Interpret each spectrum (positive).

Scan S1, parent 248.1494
m/z 60.081   123 <C3H10N+> / 85.029   1000 <C4H5O2+> / 86.097   42 / 87.044   51 / 103.039   167 <C4H7O3+> / 144.102   42 <C7H14NO2+> / 145.049   38 / 186.967   24 / 189.076   149 <C8H13O5+> / 248.149   593 <C11H22NO5+ precursor>.
Identity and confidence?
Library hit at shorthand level: CAR 4:0;O | C11H21NO5 | [M+H]+. Compound class: acylcarnitine. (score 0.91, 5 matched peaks). Observed at 21 s.

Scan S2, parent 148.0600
m/z 84.045   1000 <C4H6NO+> / 84.081   188 / 91.054   150 / 102.055   281 <C4H8NO2+> / 103.054   31 / 119.049   644 / 120.053   156 / 130.050   249 <C5H8NO3+> / 130.086   61 / 148.061   45 <C5H10NO4+ precursor>.
Best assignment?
C5H9NO4, seen as [M+H]+; assigned to glutamic acid, NC(CCC(=O)O)C(=O)O. Class: Carboxylic acids and derivatives. Confidence 0.91. Observed at 21 s.
Possible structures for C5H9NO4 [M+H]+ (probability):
glutamic acid, NC(CCC(=O)O)C(=O)O: 0.91
not listed: 0.09

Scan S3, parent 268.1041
m/z 136.062   1000 <C5H6N5+ protonated adenine> / 137.046   122 <C5H5N4O+> / 137.066   21 / 268.104   124 <C10H14N5O4+ precursor>.
Identity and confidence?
C10H13N5O4, seen as [M+H]+; assigned to Adenosine, Nc1ncnc2c1ncn2C1OC(CO)C(O)C1O. Class: Purine nucleosides. Confidence 0.92. Observed at 22 s.
Possible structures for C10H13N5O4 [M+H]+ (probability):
Adenosine, Nc1ncnc2c1ncn2C1OC(CO)C(O)C1O: 0.92
not listed: 0.08

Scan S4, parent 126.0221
m/z 53.940   60 / 57.935   36 / 84.045   92 / 84.938   33 / 84.960   153 / 98.984   62 / 102.948   72 / 108.012   621 <C2H6NO2S+> / 116.972   30 / 126.022   1000 <C2H8NO3S+ precursor>.
Best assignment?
C2H7NO3S, seen as [M+H]+; assigned to Taurine, NCCS(=O)(=O)O. Class: Organic sulfonic acids and derivatives. Confidence 0.94. Observed at 24 s.
Possible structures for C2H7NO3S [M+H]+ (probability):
Taurine, NCCS(=O)(=O)O: 0.94
not listed: 0.06

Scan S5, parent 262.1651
m/z 59.050   38 / 60.081   99 <C3H10N+> / 85.029   1000 <C4H5O2+> / 144.102   36 / 145.050   234 <C6H9O4+> / 185.081   46 <C9H13O4+> / 262.165   691 <C12H24NO5+ precursor>.
Which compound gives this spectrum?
Fragments are those of a acylcarnitine. Mass fits CAR 5:0;O, C12H23NO5, as [M+H]+. Observed at 24 s.

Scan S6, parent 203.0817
m/z 60.081   165 / 70.065   130 / 85.029   1000 <C4H5O2+> / 88.087   115 / 116.071   135 / 130.065   83 <C9H8N+> / 145.050   146 / 157.076   473 <C10H9N2+> / 158.129   77 / 203.082   418 <C11H11N2O2+ precursor>.
Identity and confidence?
The ion is C11H11N2O2+. Confidence 0.99. Observed at 24 s.

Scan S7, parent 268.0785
m/z 71.061   76 <C3H7N2+> / 77.006   62 <C2H5OS+> / 118.032   203 <C4H8NOS+> / 136.062   252 / 147.059   1000 <C5H11N2OS+> / 149.075   148 <C5H13N2OS+> / 151.984   149 <C3H6NO2S2+> / 197.041   37 / 251.051   36 / 268.079   290 <C8H18N3O3S2+ precursor>.
What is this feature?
Ion C8H18N3O3S2+, likely [M+H]+ of C8H17N3O3S2; structure open. Class: Carboxylic acids and derivatives. Confidence 0.97. Observed at 30 s.
Possible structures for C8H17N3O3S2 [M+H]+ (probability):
NCCC(=O)NCCSSCC(N)C(=O)O (in silico): 0.21
not listed: 0.79

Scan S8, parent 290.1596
m/z 60.081   186 <C3H10N+> / 85.029   711 <C4H5O2+> / 101.060   120 <C5H9O2+> / 111.044   338 <C6H7O2+> / 129.055   182 <C6H9O3+> / 147.065   81 <C6H11O4+> / 159.028   1000 / 213.076   178 <C10H13O5+> / 231.087   155 <C10H15O6+> / 290.160   712 <C13H24NO6+ precursor>.
What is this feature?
Fragments are those of a acylcarnitine. Mass fits CAR 6:1;O2, C13H23NO6, as [M+H]+. The places of the oxygens and of any double bond are not determined. Observed at 31 s.

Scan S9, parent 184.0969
m/z 67.055   58 <C5H7+> / 86.097   147 <C5H12N+> / 95.049   199 <C6H7O+> / 96.081   44 <C6H10N+> / 113.060   92 <C6H9O2+> / 124.076   1000 <C7H10NO+> / 131.070   44 <C6H11O3+> / 142.086   179 <C7H12NO2+> / 166.086   176 <C9H12NO2+> / 184.097   733 <C9H14NO3+ precursor>.
What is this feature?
The ion is C9H14NO3+. Confidence 1.00. Observed at 32 s.

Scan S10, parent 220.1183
m/z 72.045   99 <C3H6NO+> / 90.055   1000 <C3H8NO2+> / 98.024   105 <C4H4NO2+> / 103.075   86 <C5H11O2+> / 116.034   154 <C4H6NO3+> / 124.076   133 <C7H10NO+> / 175.087   99 / 184.097   234 <C9H14NO3+> / 202.107   306 <C9H16NO4+> / 220.118   295 <C9H18NO5+ precursor>.
Best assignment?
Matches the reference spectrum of pantothenic acid. Formula C9H17NO5, ion [M+H]+, structure CC(C)(CO)C(O)C(=O)NCCC(=O)O. (Organooxygen compounds). Observed at 33 s.

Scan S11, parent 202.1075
m/z 72.045   105 <C3H6NO+> / 73.029   122 <C3H5O2+> / 95.049   110 <C6H7O+> / 98.024   250 <C4H4NO2+> / 116.034   274 <C4H6NO3+> / 124.076   281 <C7H10NO+> / 142.086   311 <C7H12NO2+> / 160.097   105 <C7H14NO3+> / 184.097   338 <C9H14NO3+> / 202.107   1000 <C9H16NO4+ precursor>.
Identity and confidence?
The ion is C9H16NO4+. Class: Organooxygen compounds. Confidence 1.00. Observed at 33 s.

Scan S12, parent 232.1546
m/z 60.081   77 <C3H10N+> / 85.029   1000 <C4H5O2+> / 144.102   22 / 173.081   167 <C8H13O4+> / 232.154   341 <C11H22NO4+ precursor>.
What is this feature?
[M+H]+ of CAR 4:0, C11H21NO4 (rule-based lipid annotation). Observed at 34 s.

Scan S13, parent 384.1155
m/z 136.062   98 <C5H6N5+ protonated adenine> / 162.077   123 <C7H8N5+> / 184.073   112 / 188.057   71 <C8H6N5O+> / 192.052   50 <C7H6N5O2+> / 206.067   60 <C8H8N5O2+> / 234.063   99 <C9H8N5O3+> / 252.073   1000 <C9H10N5O4+> / 384.115   114 <C14H18N5O8+ precursor>.
Identity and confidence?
[M+H]+, C14H17N5O8, O=C(O)CC(Nc1ncnc2c1ncn2C1OC(CO)C(O)C1O)C(=O)O, S-N6-succinyladenosine [level 2]. (Purine nucleosides). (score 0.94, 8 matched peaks). Observed at 35 s.

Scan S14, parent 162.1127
m/z 60.081   234 <C3H10N+> / 80.945   39 / 84.960   201 / 102.092   51 <C5H12NO+> / 103.039   301 <C4H7O3+> / 113.964   41 / 116.966   39 / 129.131   31 / 139.982   176 / 162.113   1000 <C7H16NO3+ precursor>.
Which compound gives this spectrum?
The ion is C7H16NO3+. Confidence 1.00. Observed at 46 s.

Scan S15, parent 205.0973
m/z 118.065   86 <C8H8N+> / 132.081   98 <C9H10N+> / 144.081   142 <C10H10N+> / 146.060   860 <C9H8NO+> / 147.063   34 / 159.092   92 <C10H11N2+> / 170.060   56 <C11H8NO+> / 187.917   32 / 188.071   1000 <C11H10NO2+> / 189.074   50.
Identity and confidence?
Neutral formula C11H12N2O2 ([M+H]+); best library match Tryptophan, SMILES NC(Cc1c[nH]c2ccccc12)C(=O)O. Ambiguous: O=C(O)CNCc1c[nH]c2ccccc12 fits too. Compound class: Organoheterocyclic compounds / Indoles and derivatives. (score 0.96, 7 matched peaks). Observed at 54 s.

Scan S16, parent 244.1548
m/z 68.934   41 / 83.049   91 <C5H7O+> / 84.081   44 <C5H10N+> / 85.029   1000 <C4H5O2+> / 90.943   38 / 104.090   38 / 110.849   48 / 185.081   244 <C9H13O4+> / 217.080   39 / 244.154   263 <C12H22NO4+ precursor>.
What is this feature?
The ion is C12H22NO4+. Class: Fatty Acyls. Confidence 1.00. Observed at 70 s.

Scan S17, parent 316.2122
m/z 62.060   36 / 81.070   40 / 84.081   22 / 102.091   1000 <C5H12NO+> / 115.039   25 / 123.117   210 <C9H15+> / 128.106   22 / 316.211   369 <C16H30NO5+ precursor>.
Annotation?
Ion C16H30NO5+, likely [M+H]+ of C16H29NO5; structure open. Class: Fatty Acyls. Confidence 0.90. Observed at 122 s.
Possible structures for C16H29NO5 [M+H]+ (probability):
COC(=O)CCC(=O)OCCN1C(C)(C)CC(O)CC1(C)C: 0.11
CC1(C)CC(OC(=O)CCCC(=O)O)CC(C)(C)N1CCO (in silico): 0.03
COC(=O)CCC(=O)OC1CC(C)(C)N(CCO)C(C)(C)C1 (in silico): 0.03
not listed: 0.83

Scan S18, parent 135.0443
m/z 55.935   201 / 72.937   125 / 74.938   47 / 79.054   1000 <C6H7+> / 90.948   135 / 91.054   49 <C7H7+> / 102.092   155 / 107.049   969 <C7H7O+> / 107.085   52 / 135.044   997 <C8H7O2+ precursor>.
Best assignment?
The ion is C8H7O2+. Confidence 1.00. Observed at 147 s.
Possible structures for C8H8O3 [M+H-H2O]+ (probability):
Mandelic acid, O=C(O)C(O)c1ccccc1: 0.37
not listed: 0.63

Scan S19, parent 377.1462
m/z 57.034   85 <C3H5O+> / 69.034   139 <C4H5O+> / 71.050   54 <C4H7O+> / 99.044   86 <C5H7O2+> / 172.087   94 <C10H10N3+> / 216.077   65 <C11H10N3O2+> / 243.088   1000 <C12H11N4O2+> / 244.091   51 / 359.135   51 <C17H19N4O5+> / 377.146   988 <C17H21N4O6+ precursor>.
Best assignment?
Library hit: Riboflavin; C17H20N4O6; [M+H]+; Cc1cc2nc3c(O)nc(=O)nc-3n(CC(O)C(O)C(O)CO)c2cc1C. (Pteridines and derivatives). Observed at 150 s.

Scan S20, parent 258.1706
m/z 60.081   51 <C3H10N+> / 66.883   28 / 85.029   1000 <C4H5O2+> / 97.065   189 <C6H9O+> / 108.081   63 <C7H10N+> / 115.076   50 <C6H11O2+> / 140.068   150 / 188.188   37 / 199.097   123 <C10H15O4+> / 258.170   403 <C13H24NO4+ precursor>.
Identity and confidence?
CAR 6:1, C13H23NO4, [M+H]+; acylcarnitine by its class-specific fragments. Observed at 153 s.

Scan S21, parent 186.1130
m/z 69.070   86 <C5H9+> / 70.029   74 <C3H4NO+> / 72.045   131 <C3H6NO+> / 73.065   57 / 84.081   127 <C5H10N+> / 86.097   64 <C5H12N+> / 112.112   55 / 122.097   70 / 140.107   1000 <C8H14NO+> / 186.113   352 <C9H16NO3+ precursor>.
Identity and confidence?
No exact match. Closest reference: 2-methyl-2-(piperidin-1-yl)propanoic acid, CC(C)(C(=O)O)N1CCCCC1 ([M+H]+ 172.1332), shifted by +13.9793 (+O -H2). That gives C9H15NO3 ([M+H]+). The formula is firmer than the structure. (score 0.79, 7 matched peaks). Observed at 154 s.

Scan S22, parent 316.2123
m/z 60.081   69 <C3H10N+> / 81.070   340 <C6H9+> / 85.029   52 <C4H5O2+> / 91.910   33 / 99.081   1000 <C6H11O+> / 132.012   44 / 173.118   40 <C9H17O3+> / 257.142   41 / 264.775   32 / 316.212   630 <C16H30NO5+ precursor>.
Best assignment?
The ion is C16H30NO5+. Confidence 0.99. Observed at 168 s.

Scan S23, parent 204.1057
m/z 58.996   237 <C2H3S+> / 76.022   157 <C2H6NS+> / 81.070   521 <C6H9+> / 86.990   239 <C3H3OS+> / 100.112   1000 <C6H14N+> / 105.001   157 <C3H5O2S+> / 115.058   192 <C6H11S+> / 158.100   332 <C8H16NS+> / 187.079   780 <C9H15O2S+> / 204.105   312 <C9H18NO2S+ precursor>.
Best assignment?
The ion is C9H18NO2S+. Class: Carboxylic acids and derivatives. Confidence 1.00. Observed at 171 s.

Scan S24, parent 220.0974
m/z 105.070   388 <C8H9+> / 107.049   124 <C7H7O+> / 120.081   100 <C8H10N+> / 129.070   106 <C10H9+> / 130.065   148 <C9H8N+> / 131.049   78 <C9H7O+> / 146.097   215 <C10H12N+> / 156.081   168 <C11H10N+> / 174.092   1000 <C11H12NO+> / 220.097   575 <C12H14NO3+ precursor>.
What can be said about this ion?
The ion is C12H14NO3+. Class: Carboxylic acids and derivatives. Confidence 0.99. Observed at 173 s.

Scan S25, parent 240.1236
m/z 84.960   71 / 86.097   62 <C5H12N+> / 125.047   275 <C6H7NO2+•> / 138.056   57 <C7H8NO2+> / 176.107   51 <C11H14NO+> / 181.048   73 / 194.118   1000 <C11H16NO2+> / 212.129   199 <C11H18NO3+> / 240.123   561 <C12H18NO4+ precursor>.
Which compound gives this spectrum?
Ion C12H18NO4+, likely [M+H]+ of C12H17NO4; structure open. Class: Carboxylic acids and derivatives. Confidence 0.97. Observed at 177 s.
Possible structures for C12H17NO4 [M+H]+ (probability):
CC(C)CC(Nc1ccc(O)c(O)c1)C(=O)O (in silico): 0.16
not listed: 0.84

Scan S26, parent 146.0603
m/z 55.935   51 / 88.969   42 / 91.054   61 <C7H7+> / 118.065   1000 <C8H8N+> / 119.069   53 / 122.019   273 / 123.965   25 / 124.015   43 / 128.951   217 / 146.060   341 <C9H8NO+ precursor>.
Identity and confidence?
The ion is C9H8NO+. Class: Indoles and derivatives. Confidence 1.00. Observed at 180 s.

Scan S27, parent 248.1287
m/z 50.943   54 / 79.055   89 <C6H7+> / 81.070   1000 <C6H9+> / 91.914   92 / 109.065   753 <C7H9O+> / 133.064   91 <C9H9O+> / 149.197   78 / 202.122   138 / 248.130   153 <C14H18NO3+ precursor>.
Which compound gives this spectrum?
The ion is C14H18NO3+. Confidence 0.97. Observed at 181 s.

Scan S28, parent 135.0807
m/z 55.935   240 / 72.938   197 / 79.054   343 <C6H7+> / 90.948   161 / 91.054   271 <C7H7+> / 93.070   184 <C7H9+> / 107.050   176 <C7H7O+> / 107.086   290 <C8H11+> / 117.070   357 <C9H9+> / 135.080   1000 <C9H11O+ precursor>.
What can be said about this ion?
The ion is C9H11O+. Confidence 1.00. Observed at 181 s.

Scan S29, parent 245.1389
m/z 55.055   102 <C4H7+> / 57.034   81 <C3H5O+> / 83.086   258 <C6H11+> / 84.081   81 / 97.101   767 <C7H13+> / 107.086   205 <C8H11+> / 125.096   1000 <C8H13O+> / 171.102   114 <C9H15O3+> / 189.112   710 <C9H17O4+> / 245.138   520 <C12H21O5+ precursor>.
Identity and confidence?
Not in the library, but it fragments like Diethyl 2-methyl-3-oxosuccinate (CCOC(=O)C(=O)C(C)C(=O)OCC) offset by +42.0470 = +C3H6. So [M+H]+ of C12H20O5. The formula is firmer than the structure. Observed at 182 s.

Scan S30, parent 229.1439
m/z 57.034   94 <C3H5O+> / 60.081   75 / 67.055   560 <C5H7+> / 81.070   63 <C6H9+> / 109.101   1000 <C8H13+> / 127.033   267 / 155.107   95 <C9H15O2+> / 173.118   217 <C9H17O3+> / 186.105   106 / 229.144   280 <C12H21O4+ precursor>.
Which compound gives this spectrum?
Ion C12H21O4+, likely [M+H]+ of C12H20O4; structure open. Confidence 0.94. Observed at 187 s.

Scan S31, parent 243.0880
m/z 170.072   5 / 172.087   199 <C10H10N3+> / 190.097   7 / 198.066   31 <C11H8N3O+> / 200.081   37 <C11H10N3O+> / 216.077   171 <C11H10N3O2+> / 217.081   10 / 218.092   6 / 243.088   1000 <C12H11N4O2+ precursor>.
Annotation?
C12H10N4O2, seen as [M+H]+. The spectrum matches lumichrome, Cc1cc2nc3[nH]c(=O)[nH]c(=O)c3nc2cc1C (MSI level 2). Belongs to Organoheterocyclic compounds > Pteridines and derivatives. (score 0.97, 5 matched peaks). Observed at 193 s.

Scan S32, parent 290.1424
m/z 93.070   260 <C7H9+> / 132.012   387 <C4H6NO2S+> / 135.080   291 <C9H11O+> / 151.058   223 <C9H11S+> / 154.123   321 <C9H16NO+> / 186.149   247 <C10H20NO2+> / 212.110   463 <C11H18NOS+> / 244.137   224 <C12H22NO2S+> / 273.115   606 <C13H21O4S+> / 290.142   1000 <C13H24NO4S+ precursor>.
Annotation?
Ion C13H24NO4S+, likely [M+H]+ of C13H23NO4S; structure open. Class: Carboxylic acids and derivatives. Confidence 0.98. Observed at 205 s.
Possible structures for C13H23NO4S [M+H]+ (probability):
COC(=O)CCCCCCCC1NC(C(=O)O)CS1 (in silico): 0.19
not listed: 0.81

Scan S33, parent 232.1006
m/z 56.050   219 <C3H6N+> / 61.011   246 <C2H5S+> / 104.053   540 <C4H10NS+> / 133.032   638 <C5H9O2S+> / 138.091   775 <C8H12NO+> / 144.084   439 <C7H14NS+> / 186.095   203 <C9H16NOS+> / 190.090   548 <C8H16NO2S+> / 214.090   208 <C10H16NO2S+> / 232.100   1000 <C10H18NO3S+ precursor>.
Which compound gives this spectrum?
Ion formula probably C10H18NO3S+. Class: Carboxylic acids and derivatives. Confidence 0.77. Observed at 207 s.
Possible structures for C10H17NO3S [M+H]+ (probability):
CSCCC(NC(C)=CC(C)=O)C(=O)O (in silico): 0.19
not listed: 0.81

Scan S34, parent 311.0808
m/z 68.050   78 / 92.049   55 <C6H6N+> / 108.044   441 <C6H6NO+> / 155.069   58 / 156.011   767 <C6H6NO2S+> / 156.077   984 <C6H10N3O2+> / 218.023   132 <C6H8N3O4S+> / 236.034   44 / 245.103   190 <C12H13N4O2+> / 311.081   1000 <C12H15N4O4S+ precursor>.
Identity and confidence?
C12H14N4O4S, seen as [M+H]+. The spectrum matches Sulfadimethoxine, COc1cc(NS(=O)(=O)c2ccc(N)cc2)nc(OC)n1 (MSI level 2). Could also be Sulfadoxine (COc1ncnc(NS(=O)(=O)c2ccc(N)cc2)c1OC). (Benzenoids / Benzene and substituted derivatives). Observed at 218 s.

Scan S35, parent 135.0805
m/z 55.018   205 <C3H3O+> / 55.935   128 / 72.937   132 / 79.054   199 <C6H7+> / 91.054   124 <C7H7+> / 93.070   147 <C7H9+> / 107.049   107 <C7H7O+> / 107.086   185 <C8H11+> / 117.959   107 / 135.081   1000 <C9H11O+ precursor>.
Which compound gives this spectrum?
The ion is C9H11O+. Confidence 1.00. Observed at 218 s.
Possible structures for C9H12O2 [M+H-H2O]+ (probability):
3a-hydroxy-5,6,7,7a-tetrahydro-4H-inden-1-one, O=C1C=CC2(O)CCCCC12: 0.05
7-hydroxy-3a,4,5,6,7,7a-hexahydroinden-1-one, O=C1C=CC2CCCC(O)C12: 0.03
3-(cyclohexen-1-yl)prop-2-enoic acid, O=C(O)C=CC1=CCCCC1: 0.03
not listed: 0.89

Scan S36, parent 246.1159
m/z 86.990   182 <C3H3OS+> / 105.000   158 <C3H5O2S+> / 124.112   237 <C8H14N+> / 142.123   834 <C8H16NO+> / 154.123   929 <C9H16NO+> / 173.027   254 <C7H9O3S+> / 200.110   207 <C10H18NOS+> / 218.122   266 <C10H20NO2S+> / 228.106   763 <C11H18NO2S+> / 246.116   1000 <C11H20NO3S+ precursor>.
What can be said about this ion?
The ion is C11H20NO3S+. Class: Carboxylic acids and derivatives. Confidence 0.98. Observed at 227 s.

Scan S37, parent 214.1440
m/z 84.960   38 / 86.097   63 <C5H12N+> / 100.076   126 <C5H10NO+> / 110.096   68 <C7H12N+> / 112.112   78 <C7H14N+> / 126.128   182 <C8H16N+> / 150.128   77 <C10H16N+> / 168.139   1000 <C10H18NO+> / 172.134   157 <C9H18NO2+> / 214.144   596 <C11H20NO3+ precursor>.
Best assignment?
Ion C11H20NO3+, likely [M+H]+ of C11H19NO3; structure open. Class: Carboxylic acids and derivatives. Confidence 0.95. Observed at 231 s.
Possible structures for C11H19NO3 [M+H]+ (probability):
4-methyl-2-[[(Z)-4-oxopent-2-en-2-yl]amino]pentanoic acid, CC(=O)C=C(C)NC(CC(C)C)C(=O)O: 0.30
CCC(C)C(NC(C)=CC(C)=O)C(=O)O (in silico): 0.03
not listed: 0.67

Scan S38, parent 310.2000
m/z 85.029   1000 <C4H5O2+> / 93.070   62 <C7H9+> / 108.045   79 <C6H6NO+> / 121.102   91 <C9H13+> / 141.901   47 / 141.981   46 / 156.013   59 / 156.077   82 / 240.778   44 / 310.203   283 <C17H28NO4+ precursor>.
What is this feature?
The ion is C17H28NO4+. Class: Fatty Acyls. Confidence 0.94. Observed at 233 s.

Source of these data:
Organism or sample type: Mus musculus
MS platform: Q Exactive
Sample metadata: extract: methanol-water (1:1); method: C18 reverse phase, positive ESI, Q Exactive; material: kidney; sex: female
Dataset: ABX 3D Mouse Plates 17-21
Tags: Antibiotics, mouse models
